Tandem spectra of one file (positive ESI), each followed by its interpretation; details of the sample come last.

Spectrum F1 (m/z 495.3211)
over 60%: m/z 495.319 [C30H43N2O4+ precursor]
5 to 25%: m/z 303.206 [C18H27N2O2+], 175.111 [C12H15O+], 477.309 [C30H41N2O3+ (loss of H2O)]
up to 5%: m/z 147.116 [C11H15+], 285.195 [C18H25N2O+], 463.158, 126.127 [C8H16N+], 321.216 [C18H29N2O3+], 477.215, 93.069 [C7H9+], 119.084
Call: The ion is C30H43N2O4+. Confidence 0.97. tR 395 s.

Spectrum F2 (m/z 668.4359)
over 60%: m/z 668.437 [C36H62NO10+ precursor], 298.200 [C16H28NO4+]
25 to 60%: m/z 650.424 [C36H60NO9+ (loss of H2O)], 88.039 [C3H6NO2+], 155.106 [C9H15O2+]
5 to 25%: m/z 280.189 [C16H26NO3+], 211.132 [C12H19O3+], 175.148 [C13H19+], 121.101 [C9H13+], 632.414 [C36H58NO8+ (loss of 2 H2O)], 211.168 [C13H23O2+], 376.282 [C23H38NO3+], 111.080 [C7H11O+], 119.085 [C9H11+], 151.111 [C10H15O+], 394.293 [C23H40NO4+], 624.439, 254.209, 257.137 [C13H21O5+], 279.158 [C16H23O4+], 185.116 [C10H17O3+], 161.095 [C11H13O+], 137.095 [C9H13O+], 193.157 [C13H21O+], 107.085 [C8H11+], 614.392, 135.116 [C10H15+], 254.174 [C14H24NO3+]
Call: The ion is C36H62NO10+. Confidence 0.93. tR 396 s.

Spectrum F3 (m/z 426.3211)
over 60%: m/z 426.320 [C24H44NO5+ precursor]
5 to 25%: m/z 408.310 [C24H42NO4+ (loss of H2O)], 366.299 [C22H40NO3+ (loss of C2H4O2)], 137.096 [C9H13O+], 348.289 [C22H38NO2+ (loss of C2H6O3)], 170.117 [C9H16NO2+], 254.211 [C15H28NO2+], 409.313, 390.299 [C24H40NO3+ (loss of 2 H2O)]
up to 5%: m/z 372.289 [C24H38NO2+ (loss of 3 H2O)], 330.278 [C22H36NO+ (loss of C2H8O4)], 367.303, 88.039 [C3H6NO2+], 109.101 [C8H13+], 266.211 [C16H28NO2+], 349.292, 95.085 [C7H11+], 364.320 [C23H42NO2+ (loss of CH2O3)], 107.085 [C8H11+], 292.227 [C18H30NO2+], 155.106 [C9H15O2+], 346.310 [C23H40NO+ (loss of CH4O4)], 121.101 [C9H13+], 163.111 [C11H15O+], 135.116 [C10H15+], 123.116 [C9H15+], 391.303, 175.148 [C13H19+]
Call: Ion C24H44NO5+, likely [M+H]+ of C24H43NO5; structure open. Confidence 0.75. tR 403 s.

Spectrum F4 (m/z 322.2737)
over 60%: m/z 322.273 [C20H36NO2+ precursor], 254.210 [C15H28NO2+ (loss of C5H8)]
25 to 60%: m/z 252.195 [C15H26NO2+ (loss of C5H10)], 186.148 [C10H20NO2+], 184.132 [C10H18NO2+], 118.086 [C5H12NO2+], 130.086 [C6H12NO2+]
5 to 25%: m/z 69.069 [C5H9+], 198.148 [C11H20NO2+], 101.059 [C5H9O2+], 116.070 [C5H10NO2+], 166.158 [C11H20N+]
Call: Ion C20H36NO2+, likely [M+H]+ of C20H35NO2; structure open. Confidence 0.88. tR 404 s.

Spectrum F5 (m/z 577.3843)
over 60%: m/z 577.383 [C32H53N2O7+ precursor]
5 to 25%: m/z 559.372 [C32H51N2O6+ (loss of H2O)], 437.298 [C24H41N2O5+]
up to 5%: m/z 170.153 [C10H20NO+], 148.003, 424.248, 344.256 [C22H34NO2+], 541.356, 342.279 [C23H36NO+], 461.335 [C27H45N2O4+], 114.092 [C6H12NO+], 559.254, 161.096 [C11H13O+], 131.118 [C6H15N2O+], 125.059 [C7H9O2+], 560.374, 89.903, 207.101 [C12H15O3+]
Call: Ion formula probably C32H53N2O7+. Confidence 0.83. tR 407 s.

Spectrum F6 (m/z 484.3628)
over 60%: m/z 484.363 [C27H50NO6+ precursor]
25 to 60%: m/z 466.351 [C27H48NO5+ (loss of H2O)]
5 to 25%: m/z 229.182 [C16H23N+•], 266.210 [C16H28NO2+]
up to 5%: m/z 156.101 [C8H14NO2+]
Call: Ion formula probably C27H50NO6+. Confidence 0.84. tR 409 s.

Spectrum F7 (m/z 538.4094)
over 60%: m/z 338.231 [C19H32NO4+], 502.387 [C31H52NO4+ (loss of 2 H2O)], 156.101 [C8H14NO2+]
25 to 60%: m/z 520.398 [C31H54NO5+ (loss of H2O)], 538.413 [C31H56NO6+ precursor], 278.210 [C17H28NO2+]
5 to 25%: m/z 95.085 [C7H11+], 484.377 [C31H50NO3+ (loss of 3 H2O)], 356.241 [C19H34NO5+], 320.255, 476.333
up to 5%: m/z 442.365 [C29H48NO2+ (loss of C2H8O4)], 165.163 [C12H21+]
Call: Ion C31H56NO6+, likely [M+H]+ of C31H55NO6; structure open. Confidence 0.79. tR 411 s.

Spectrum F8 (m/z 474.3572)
over 60%: m/z 474.358 [C29H48NO4+ precursor]
5 to 25%: m/z 456.346 [C29H46NO3+ (loss of H2O)], 142.122 [C8H16NO+], 124.111 [C8H14N+]
up to 5%: m/z 250.215 [C16H28NO+], 109.101 [C8H13+], 348.251 [C21H34NO3+], 277.179 [C17H25O3+], 374.269 [C23H36NO3+], 442.296, 330.244, 126.128 [C8H16N+], 189.128, 95.085 [C7H11+], 83.086 [C6H11+], 107.085 [C8H11+], 295.191, 456.239, 145.101 [C11H13+], 442.186, 81.070 [C6H9+], 201.128, 187.149, 123.117 [C9H15+], 161.133, 135.117 [C10H15+], 204.139, 135.080 [C9H11O+]
Call: The ion is C29H48NO4+. Confidence 1.00. tR 416 s.

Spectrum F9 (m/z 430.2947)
over 60%: m/z 430.293 [C26H40NO4+ precursor], 96.080 [C6H10N+], 112.075 [C6H10NO+]
25 to 60%: m/z 359.203
5 to 25%: m/z 95.048 [C6H7O+], 109.064 [C7H9O+], 126.090 [C7H12NO+], 142.158 [C9H20N+], 121.064 [C8H9O+], 147.116 [C11H15+], 107.085 [C8H11+], 202.179 [C11H24NO2+], 109.100 [C8H13+], 135.080 [C9H11O+], 124.076 [C7H10NO+], 121.101 [C9H13+], 81.033 [C5H5O+], 145.100 [C11H13+], 394.271, 93.069 [C7H9+], 142.086 [C7H12NO2+], 119.085 [C9H11+], 412.282 [C26H38NO3+ (loss of H2O)]
up to 5%: m/z 123.080 [C8H11O+], 135.116 [C10H15+], 205.158 [C14H21O+], 173.131 [C13H17+], 187.147 [C14H19+]
Call: The ion is C26H40NO4+. Confidence 1.00. tR 417 s.

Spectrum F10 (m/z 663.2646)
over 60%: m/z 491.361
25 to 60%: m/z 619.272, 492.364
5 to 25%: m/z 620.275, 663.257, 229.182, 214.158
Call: Not annotated. tR 418 s.

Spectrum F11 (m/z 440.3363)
over 60%: m/z 440.335 [C25H46NO5+ precursor]
5 to 25%: m/z 422.325 [C25H44NO4+ (loss of H2O)], 366.298 [C22H40NO3+ (loss of C3H6O2)], 137.096 [C9H13O+], 348.288 [C22H38NO2+ (loss of C3H8O3)], 372.289 [C24H38NO2+ (loss of CH8O3)], 268.226 [C16H30NO2+], 330.278 [C22H36NO+]
up to 5%: m/z 184.132 [C10H18NO2+], 390.298 [C24H40NO3+ (loss of CH6O2)], 404.314 [C25H42NO3+ (loss of 2 H2O)], 102.054 [C4H8NO2+], 306.242 [C19H32NO2+], 107.085 [C8H11+], 109.100 [C8H13+], 280.226 [C17H30NO2+], 423.330, 95.085 [C7H11+], 163.111 [C11H15O+], 155.106 [C9H15O2+], 121.100 [C9H13+], 346.310 [C23H40NO+ (loss of C2H6O4)], 367.303, 373.292, 119.085 [C9H11+], 354.276, 274.216, 135.116 [C10H15+]
Call: The ion is C25H46NO5+. Confidence 0.97. tR 428 s.

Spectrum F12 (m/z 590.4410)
over 60%: m/z 274.200 [C14H28NO4+]
25 to 60%: m/z 590.446 [C35H60NO6+ precursor], 200.164 [C11H22NO2+]
5 to 25%: m/z 554.418 [C35H56NO4+ (loss of 2 H2O)], 230.175 [C12H24NO3+], 121.101 [C9H13+], 109.101 [C8H13+], 139.111 [C9H15O+], 412.305 [C23H42NO5+], 256.190 [C14H26NO3+], 95.085 [C7H11+], 572.422
up to 5%: m/z 179.142 [C12H19O+], 276.194 [C17H26NO2+], 536.408 [C35H54NO3+ (loss of 3 H2O)], 205.159, 220.170 [C14H22NO+], 184.072, 149.096 [C10H13O+], 112.112 [C7H14N+]
Call: Ion formula probably C35H60NO6+. Confidence 0.84. tR 436 s.

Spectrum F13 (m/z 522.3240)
over 60%: m/z 504.312 [C29H46NO4S+ (loss of H2O)], 379.298 [C27H39O+]
25 to 60%: m/z 126.021 [C2H8NO3S+], 250.109 [C10H20NO4S+]
5 to 25%: m/z 145.100 [C11H13+], 159.116 [C12H15+], 253.194 [C19H25+], 200.128, 227.179 [C17H23+], 199.147 [C15H19+], 241.194 [C18H25+], 478.379, 269.189 [C19H25O+], 410.235, 281.225, 213.162 [C16H21+], 255.209 [C19H27+], 147.116 [C11H15+], 251.178 [C19H23+], 133.101 [C10H13+], 351.304, 161.132 [C12H17+], 361.288 [C27H37+], 397.308, 185.132 [C14H17+], 109.101 [C8H13+], 135.117, 187.149
Call: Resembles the [M+H-2H2O]+ spectrum of Taurocholic acid (CC(CCC(=O)NCCS(=O)(=O)O)C1CCC2C3C(O)CC4CC(O)CCC4(C)C3CC(O)C12C, m/z 480.2778); the precursor differs by +C3H6. That gives C29H48NO5S+. The link is tentative. tR 441 s.

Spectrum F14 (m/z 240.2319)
over 60%: m/z 240.231 [C15H30NO+ precursor]
up to 5%: m/z 183.174 [C12H23O+ (loss of C3H7N)], 225.091, 237.068
Call: The ion is C15H30NO+. Confidence 0.93. tR 450 s.

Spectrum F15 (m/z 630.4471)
over 60%: m/z 630.448 [C36H60N3O6+ precursor]
25 to 60%: m/z 612.436 [C36H58N3O5+ (loss of H2O)]
5 to 25%: m/z 594.424 [C36H56N3O4+ (loss of 2 H2O)], 98.096 [C6H12N+], 304.189 [C18H26NO3+]
up to 5%: m/z 168.137 [C10H18NO+], 291.243 [C18H31N2O+], 276.193, 258.183 [C17H24NO+], 600.428, 515.342, 104.106 [C5H14NO+], 212.163 [C12H22NO2+], 497.332, 177.126 [C12H17O+], 309.251 [C18H33N2O2+], 124.111 [C8H14N+], 576.415 [C36H54N3O3+ (loss of 3 H2O)], 163.111 [C11H15O+], 154.977
Call: The ion is C36H60N3O6+. Confidence 0.93. tR 452 s.

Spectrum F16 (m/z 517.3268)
over 60%: m/z 517.325 [C29H45N2O6+ precursor]
5 to 25%: m/z 499.315 [C29H43N2O5+ (loss of H2O)], 276.195 [C17H26NO2+]
up to 5%: m/z 439.292 [C27H39N2O3+ (loss of C2H6O3)], 229.157 [C16H21O+], 457.305 [C27H41N2O4+ (loss of C2H4O2)], 247.168 [C16H23O2+], 489.326, 351.227 [C19H31N2O4+], 95.084 [C7H11+], 189.127 [C13H17O+], 180.101 [C10H14NO2+], 271.165 [C13H23N2O4+], 197.127 [C10H17N2O2+], 140.105, 457.206, 137.094, 121.064 [C8H9O+], 485.205, 159.116 [C12H15+], 151.074 [C9H11O2+], 123.079 [C8H11O+], 109.100 [C8H13+], 135.079 [C9H11O+], 175.110 [C12H15O+], 110.095 [C7H12N+], 161.095 [C11H13O+], 475.307
Call: The ion is C29H45N2O6+. Confidence 0.98. tR 453 s.

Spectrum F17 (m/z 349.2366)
over 60%: m/z 257.189 [C18H25O+ (loss of C3H8O3)], 349.237 [C21H33O4+ precursor]
25 to 60%: m/z 215.178 [C16H23+], 239.178 [C18H23+], 229.194 [C17H25+], 331.193, 173.132 [C13H17+]
5 to 25%: m/z 275.200 [C18H27O2+ (loss of C3H6O2)], 159.116 [C12H15+], 317.174, 289.142, 289.177, 183.115 [C14H15+], 147.116 [C11H15+], 133.101 [C10H13+], 317.139, 121.101 [C9H13+], 145.101 [C11H13+], 271.132, 213.162 [C16H21+], 271.169 [C18H23O2+ (loss of C3H10O2)], 197.131, 257.153, 215.106, 201.126 [C14H17O+], 119.085 [C9H11+], 171.115 [C13H15+], 135.117 [C10H15+]
Call: The ion is C21H33O4+. Confidence 1.00. tR 483 s.

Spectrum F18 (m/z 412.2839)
over 60%: m/z 412.283 [C26H38NO3+ precursor], 112.075 [C6H10NO+], 96.080 [C6H10N+]
25 to 60%: m/z 204.101 [C12H14NO2+], 394.273 [C26H36NO2+ (loss of H2O)], 269.189 [C19H25O+], 377.270 [C26H35NO+•]
5 to 25%: m/z 119.085 [C9H11+], 93.069 [C7H9+], 136.075 [C8H10NO+], 152.070 [C8H10NO2+], 145.101 [C11H13+], 121.100 [C9H13+], 108.080 [C7H10N+], 147.116 [C11H15+], 188.106 [C12H14NO+], 159.116 [C12H15+], 283.205 [C20H27O+], 225.163 [C17H21+], 124.075 [C7H10NO+], 107.085 [C8H11+], 161.132 [C12H17+], 121.064 [C8H9O+], 157.100 [C12H13+], 95.085 [C7H11+], 376.261 [C26H34NO+ (loss of 2 H2O)], 187.147 [C14H19+], 133.100 [C10H13+]
Call: The ion is C26H38NO3+. Confidence 0.99. tR 490 s.

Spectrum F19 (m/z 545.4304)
over 60%: m/z 545.428 [C33H57N2O4+ precursor]
25 to 60%: m/z 208.205 [C14H26N+], 140.143 [C9H18N+]
5 to 25%: m/z 445.413 [C29H53N2O+], 292.262 [C19H34NO+], 459.356 [C28H47N2O3+ (loss of C5H10O)], 391.294 [C23H39N2O3+], 513.403 [C32H53N2O3+ (loss of CH4O)], 477.366 [C28H49N2O4+ (loss of C5H8)], 189.123 [C8H17N2O3+], 274.252 [C19H32N+], 203.179 [C15H23+], 84.080 [C5H10N+], 320.220 [C19H30NO3+], 427.402 [C29H51N2+], 446.416, 377.350 [C24H45N2O+], 201.123 [C9H17N2O3+], 138.127 [C9H16N+], 140.106 [C8H14NO+], 478.369
up to 5%: m/z 460.359, 427.329 [C27H43N2O2+], 209.208, 495.391 [C32H51N2O2+ (loss of CH6O2)], 514.405, 72.080 [C4H10N+], 359.268 [C22H35N2O2+]
Call: Ion C33H57N2O4+, likely [M+H]+ of C33H56N2O4; structure open. Confidence 0.81. tR 493 s.

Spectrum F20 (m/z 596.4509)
over 60%: m/z 578.439 [C34H60NO6+ (loss of H2O)], 596.451 [C34H62NO7+ precursor], 560.428 [C34H58NO5+ (loss of 2 H2O)]
25 to 60%: m/z 312.216 [C17H30NO4+], 156.101 [C8H14NO2+]
5 to 25%: m/z 542.416, 284.221 [C16H30NO3+], 375.307, 294.205 [C17H28NO3+], 266.210 [C16H28NO2+], 374.304 [C24H40NO2+], 579.450, 561.430, 518.421, 111.080 [C7H11O+], 237.185, 324.253 [C19H34NO3+]
up to 5%: m/z 198.149, 295.227 [C18H31O3+], 528.460, 500.405, 280.105
Call: The ion is C34H62NO7+. Confidence 0.91. tR 514 s.

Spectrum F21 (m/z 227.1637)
over 60%: m/z 209.152 [C13H21O2+ (loss of H2O)]
25 to 60%: m/z 227.164 [C13H23O3+ precursor], 139.075 [C8H11O2+ (loss of C5H12O)]
5 to 25%: m/z 149.132 [C11H17+ (loss of C2H6O3)], 121.100 [C9H13+], 153.090 [C9H13O2+ (loss of C4H10O)], 181.158 [C12H21O+ (loss of CH2O2)], 177.127 [C12H17O+ (loss of CH6O2)], 153.127 [C10H17O+ (loss of C3H6O2)]
up to 5%: m/z 151.111 [C10H15O+ (loss of C3H8O2)], 199.111, 111.080 [C7H11O+]
Call: The ion is C13H23O3+. Confidence 1.00. tR 518 s.

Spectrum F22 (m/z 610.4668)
over 60%: m/z 610.465 [C35H64NO7+ precursor], 592.455 [C35H62NO6+ (loss of H2O)]
25 to 60%: m/z 170.117 [C9H16NO2+], 574.444 [C35H60NO5+ (loss of 2 H2O)], 326.232 [C18H32NO4+]
5 to 25%: m/z 308.221 [C18H30NO3+], 298.236 [C17H32NO3+], 502.301, 203.037, 295.228
up to 5%: m/z 112.031, 555.188, 159.906, 186.892, 235.740, 466.239, 119.884
Call: The ion is C35H64NO7+. Confidence 0.96. tR 526 s.

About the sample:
Source given for the study: environmental samples
Instrument: LTQ Orbitrap Elite
Latitude and longitude as deposited: 32.87 N, 117.26 W
Setting: surf zone
Method: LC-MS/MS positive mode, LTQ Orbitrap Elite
Material: seawater or river water
Extract: PPL solid-phase extraction
Study: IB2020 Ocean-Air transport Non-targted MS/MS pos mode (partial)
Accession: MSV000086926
